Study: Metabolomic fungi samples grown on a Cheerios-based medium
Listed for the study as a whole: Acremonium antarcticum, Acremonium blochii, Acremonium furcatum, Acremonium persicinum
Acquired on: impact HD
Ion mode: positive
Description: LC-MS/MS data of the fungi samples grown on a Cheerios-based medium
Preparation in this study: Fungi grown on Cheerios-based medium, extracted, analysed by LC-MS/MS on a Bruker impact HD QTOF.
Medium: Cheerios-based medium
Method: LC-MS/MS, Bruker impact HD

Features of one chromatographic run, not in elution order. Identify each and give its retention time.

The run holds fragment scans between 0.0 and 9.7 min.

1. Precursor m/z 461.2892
285.1842 (999, C19H25O2+ loss of C8H16O4), 267.1731 (935, C19H23O+ loss of C8H18O5), 303.1947 (284, C19H27O3+ loss of C8H14O3), 286.1928 (259), 136.0601 (246), 143.0850 (231, C11H11+), 161.1315 (228, C12H17+), 301.1803 (225, C19H25O3+ loss of C8H16O3), 443.2770 (216, C27H39O5+ loss of H2O), 133.1014 (212, C10H13+), 461.2917 (204, C27H41O6+ precursor), 149.0976 (176), 171.1189 (162), 113.0581 (156, C6H9O2+), 297.2189 (156, C21H29O+ loss of C6H12O5), 161.0966 (151, C11H13O+), 97.0662 (151), 407.2544 (142, C27H35O3+ loss of 3 H2O)
2. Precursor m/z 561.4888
245.2265 (999, C18H29+), 263.2378 (860, C18H31O+), 147.1167 (659, C11H15+), 95.0851 (559, C7H11+), 561.4902 (555, C36H65O4+ precursor), 133.1014 (511, C10H13+), 109.1002 (504, C8H13+), 161.1326 (478, C12H17+), 97.1007 (444, C7H13+), 83.0857 (431, C6H11+), 121.1003 (399, C9H13+), 135.1164 (376, C10H15+), 151.1113 (372, C10H15O+), 149.1322 (356, C11H17+), 81.0702 (353, C6H9+), 175.1487 (352, C13H19+), 163.1486 (299, C12H19+), 123.1156 (299, C9H15+)
3. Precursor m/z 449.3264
271.2053 (999, C19H27O+ loss of C8H18O4), 289.2166 (919, C19H29O2+ loss of C8H16O3), 253.1951 (476), 290.2207 (178), 272.2086 (170), 147.1157 (154, C11H15+), 431.3177 (143, C27H43O4+ loss of H2O), 145.1001 (141, C11H13+), 254.1984 (129), 449.3317 (93), 159.1170 (92, C12H15+), 113.0584 (79, C6H9O2+), 157.0994 (75), 269.1887 (72), 287.1988 (72, C19H27O2+ loss of C8H18O3), 305.2111 (59, C19H29O3+ loss of C8H16O2), 95.0844 (58, C7H11+), 107.0850 (57, C8H11+)
4. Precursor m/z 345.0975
209.0446 (999, C10H9O5+ loss of C8H8O2), 163.0385 (532, C9H7O3+ loss of C9H10O4), 181.0504 (142, C9H9O4+ loss of C9H8O3), 210.0476 (127), 151.0387 (109, C8H7O3+ loss of C10H10O4), 285.0783 (87), 257.0821 (69, C15H13O4+ loss of C3H4O3), 219.0289 (62, C11H7O5+ loss of C7H10O2), 135.0436 (61, C8H7O2+), 164.0432 (55), 205.0515 (49), 313.0713 (47, C17H13O6+ loss of CH4O), 270.0500 (41), 107.0481 (41, C7H7O+), 166.0269 (39), 267.0637 (33), 295.0616 (31)
5. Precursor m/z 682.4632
210.1487 (999, C12H20NO2+), 228.1593 (585, C12H22NO3+), 328.2118 (350, C17H30NO5+), 200.1646 (222, C11H22NO2+), 555.3650 (189), 100.1120 (148, C6H14N+), 455.3122 (148, C24H43N2O6+), 211.1522 (134), 229.1627 (96), 682.4633 (72, C36H64N3O9+ precursor), 329.2150 (63), 556.3658 (51), 428.2642 (44, C22H38NO7+), 456.3173 (34), 182.1532 (32, C11H20NO+)
6. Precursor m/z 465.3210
305.2110 (999, C19H29O3+ loss of C8H16O3), 299.2367 (505, C21H31O+ loss of C6H14O5), 447.3106 (469, C27H43O5+ loss of H2O), 281.2255 (453), 113.0594 (281, C6H9O2+), 317.2467 (281, C21H33O2+ loss of C6H12O4), 287.2002 (281, C19H27O2+ loss of C8H18O4), 429.2995 (268, C27H41O4+ loss of 2 H2O), 465.3215 (236, C27H45O6+ precursor), 411.2893 (220, C27H39O3+ loss of 3 H2O), 269.1894 (212), 85.0645 (195, C5H9O+), 173.1310 (180, C13H17+), 306.2155 (173), 448.3150 (170), 251.1791 (161, C19H23+), 147.1161 (161, C11H15+), 393.2797 (159, C27H37O2+ loss of H8O4)
7. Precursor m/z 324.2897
95.0849 (999, C7H11+), 81.0700 (801, C6H9+), 306.2792 (588, C20H36NO+ loss of H2O), 109.1001 (398, C8H13+), 79.0542 (277, C6H7+), 123.1155 (263, C9H15+), 67.0550 (259, C5H7+), 107.0850 (258, C8H11+), 93.0692 (247, C7H9+), 91.0538 (243, C7H7+), 147.1158 (234, C11H15+ loss of C9H23NO2), 119.0846 (210, C9H11+), 133.1005 (208, C10H13+ loss of C10H25NO2), 83.0855 (197, C6H11+), 62.0609 (181, C2H8NO+), 97.0654 (172, C6H9O+), 307.2680 (172), 121.1008 (170, C9H13+)
8. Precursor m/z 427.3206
409.3103 (999, C28H41O2+ loss of H2O), 189.0901 (573, C12H13O2+), 171.0801 (380, C12H11O+), 161.0959 (361, C11H13O+), 410.3132 (299), 147.1163 (290, C11H15+), 145.1001 (263, C11H13+), 69.0704 (233, C5H9+), 149.1311 (223, C11H17+), 107.0854 (190, C8H11+), 381.2770 (186, C26H37O2+ loss of C2H6O), 147.0793 (183, C10H11O+), 177.0905 (181, C11H13O2+), 365.2842 (178, C26H37O+ loss of C2H6O2), 283.1702 (178, C19H23O2+ loss of C9H20O), 159.1163 (175, C12H15+), 133.1006 (164, C10H13+), 173.0945 (161, C12H13O+)
9. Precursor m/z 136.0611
119.0346 (999, C5H3N4+ loss of NH3), 136.0614 (574, C5H6N5+ precursor), 92.0237 (148, C4H2N3+ loss of CH4N2), 94.0398 (54, C4H4N3+ loss of CH2N2), 120.0361 (53), 109.0492 (50)
10. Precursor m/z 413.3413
395.3311 (999, C28H43O+ loss of H2O), 175.1106 (841, C12H15O+), 413.3383 (809, C28H45O2+ precursor), 396.3350 (338), 149.1320 (208, C11H17+), 209.0783 (152), 123.0405 (143), 223.0926 (131), 159.1174 (121, C12H15+), 269.1878 (116, C19H25O+ loss of C9H20O), 121.1012 (85, C9H13+), 229.1581 (84, C16H21O+ loss of C12H24O), 255.1188 (83), 145.1007 (81, C11H13+), 147.1172 (81, C11H15+), 163.1101 (79, C11H15O+), 176.1147 (78), 95.0842 (78, C7H11+)
11. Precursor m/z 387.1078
309.0760 (999, C18H13O5+ loss of C2H6O3), 326.0778 (504), 313.1071 (426, C18H17O5+ loss of C2H2O3), 281.0800 (347, C17H13O4+ loss of C3H6O4), 341.0989 (199, C19H17O6+ loss of CH2O2), 310.0761 (138), 253.0865 (135, C16H13O3+ loss of C4H6O5), 314.1088 (114), 282.0835 (109), 327.0812 (100), 237.0885 (99, C16H13O2+ loss of C4H6O6), 151.0399 (95, C8H7O3+), 235.0725 (82), 267.0643 (79, C16H11O4+ loss of C4H8O4), 308.0716 (72), 266.0569 (71), 236.0788 (64), 328.0853 (63)
12. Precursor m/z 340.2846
298.2746 (999, C18H36NO2+ loss of C2H2O), 280.2639 (575, C18H34NO+ loss of C2H4O2), 340.2845 (442, C20H38NO3+ precursor), 142.1600 (350, C9H20N+ loss of C11H18O3), 154.1216 (270, C9H16NO+ loss of C11H22O2), 95.0850 (240, C7H11+), 281.2651 (227), 209.0788 (210), 172.1314 (202, C9H18NO2+ loss of C11H20O), 81.0699 (189, C6H9+), 97.1001 (167, C7H13+), 147.1189 (161), 299.2783 (136), 161.1317 (123, C12H17+ loss of C8H21NO3), 135.1151 (119), 123.1187 (117), 109.1014 (114, C8H13+), 111.1175 (107, C8H15+)
13. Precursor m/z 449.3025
449.3023 (999, C28H42NaO3+ precursor), 193.0837 (47, C9H14NaO3+), 447.3396 (45), 123.1173 (42, C9H15+), 97.0641 (40, C6H9O+), 221.1158 (38), 447.2859 (36), 446.3799 (33), 95.0855 (26, C7H11+), 223.0943 (25), 359.2526 (24, C21H36NaO3+ loss of C7H6), 235.1249 (24), 109.0979 (21), 163.0720 (20, C8H12NaO2+), 179.1037 (20, C9H16NaO2+), 375.2552 (20), 391.2446 (19), 123.0417 (18)
14. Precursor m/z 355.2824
355.2822 (999, C21H39O4+ precursor), 95.0851 (136, C7H11+), 263.2391 (80), 109.1001 (78, C8H13+), 245.2265 (71, C18H29+ loss of C3H10O4), 161.1295 (62), 121.1001 (57, C9H13+), 133.1022 (57, C10H13+), 123.0801 (51, C8H11O+), 67.0544 (47, C5H7+), 337.2728 (46, C21H37O3+ loss of H2O), 149.1318 (44, C11H17+), 137.1325 (43, C10H17+), 147.1142 (41), 119.0846 (38, C9H11+), 163.1478 (37, C12H19+ loss of C9H20O4), 123.1155 (36, C9H15+), 81.0723 (34)
15. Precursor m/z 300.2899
282.2804 (999, C18H36NO+ loss of H2O), 283.2640 (937, C18H35O2+ loss of NH3), 95.0848 (245), 81.0687 (165), 85.1008 (138, C6H13+), 97.1026 (138), 284.2704 (115), 109.1002 (101), 71.0850 (93, C5H11+), 111.0418 (91), 123.1176 (84), 123.0797 (82), 133.1021 (79), 67.0533 (75), 96.0875 (74), 98.0680 (68), 97.0631 (66), 300.2880 (64, C18H38NO2+ precursor)
16. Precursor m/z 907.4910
485.2144 (999), 503.2256 (499), 486.2166 (341), 420.1864 (174), 277.2195 (170), 504.2257 (164), 294.2434 (163, C18H32NO2+), 907.4850 (139, C46H67N8O11+ precursor), 405.2760 (125), 258.1234 (115, C14H16N3O2+), 197.0784 (111, C6H9N6O2+), 241.0960 (102, C14H13N2O2+), 123.0415 (99), 271.1163 (98), 457.2036 (91), 421.1930 (85), 179.1016 (74, C6H15N2O4+), 181.0811 (72)
17. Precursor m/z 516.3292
516.3297 (999, C28H47NNaO6+ precursor), 248.1281 (280, C14H18NO3+), 456.3082 (228, C26H43NNaO4+ loss of C2H4O2), 266.1385 (217, C14H20NO4+), 202.1221 (197, C13H16NO+), 404.2047 (176, C20H31NNaO6+ loss of C8H16), 344.1842 (120, C18H27NNaO4+ loss of C10H20O2), 123.0419 (113), 457.3131 (80), 220.1334 (80, C13H18NO2+), 181.0835 (73), 197.0784 (72, C8H14NaO4+), 137.0577 (66), 195.0992 (61), 405.2055 (47), 345.1868 (46), 255.1198 (45, C11H20NaO5+), 249.1295 (44)

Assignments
1 (461.2892): Composition C27H41O6+; not identified further. Retention 3.4 min.
2 (561.4888): Composition C36H65O4+; not identified further. Likely class: Fatty Acyls. Retention 6.0 min.
3 (449.3264): C27H45O5+; most likely C27H44O5 as [M+H]+. No structure assigned. Likely class: Steroids and steroid derivatives. Retention 4.0 min.
4 (345.0975): C18H17O7+; most likely C18H16O7 as [M+H]+. No structure assigned. Retention 3.8 min.
5 (682.4632): C36H63N3O9, seen as [M+H]+. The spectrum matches Enniatin A, CCC(C)C1C(=O)OC(C(C)C)C(=O)N(C)C(C(C)CC)C(=O)OC(C(C)C)C(=O)N(C)C(C(C)CC)C(=O)OC(C(C)C)C(=O)N1C (MSI level 2). Isomers are not excluded. Belongs to Peptidomimetics. Retention 6.0 min.
6 (465.3210): C27H45O6+; most likely C27H44O6 as [M+H]+. No structure assigned. Likely class: Steroids and steroid derivatives. Retention 3.4 min.
7 (324.2897): Composition C20H38NO2+; not identified further. Retention 5.5 min.
8 (427.3206): Composition C28H43O3+; not identified further. Likely class: Steroids and steroid derivatives. Retention 6.2 min.
9 (136.0611): Composition C5H6N5+; not identified further. Retention 0.3 min.
10 (413.3413): Composition C28H45O2+; not identified further. Likely class: Steroids and steroid derivatives. Retention 6.6 min.
11 (387.1078): C20H19O8+; most likely C20H18O8 as [M+H]+. No structure assigned. Retention 3.1 min.
12 (340.2846): Composition C20H38NO3+; not identified further. Retention 5.6 min.
13 (449.3025): Composition C28H42NaO3+; not identified further. Another ion of the same compound would help confirm this. Retention 6.2 min.
14 (355.2824): C21H39O4+; most likely C21H38O4 as [M+H]+. No structure assigned. Likely class: Fatty Acyls. Retention 5.7 min.
15 (300.2899): Tentative: Palmitoylethanolamide (C18H37NO2, [M+H]+), CCCCCCCCCCCCCCCC(=O)NCCO, or a close isomer. In shorthand, NAE 16:0. Chain, branch and double-bond positions are not determined. Class: Carboximidic acids and derivatives. Retention 5.7 min.
16 (907.4910): C46H67N8O11+; most likely C46H66N8O11 as [M+H]+. No structure assigned. Likely class: Peptidomimetics. Retention 4.6 min.
Possible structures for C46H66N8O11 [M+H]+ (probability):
Aselacin C, CCCCCC=CC=CC(=O)CCCCCCCC(=O)NC(CCC(N)=O)C(=O)NC1C(=O)NCCC(=O)NC(Cc2c[nH]c3ccccc23)C(=O)NC(CO)C(=O)NCC(=O)OC1C (0.61)
other (0.39)
17 (516.3292): C28H47NNaO6+; most likely C28H47NO6 as [M+Na]+. No structure assigned. Retention 6.3 min.
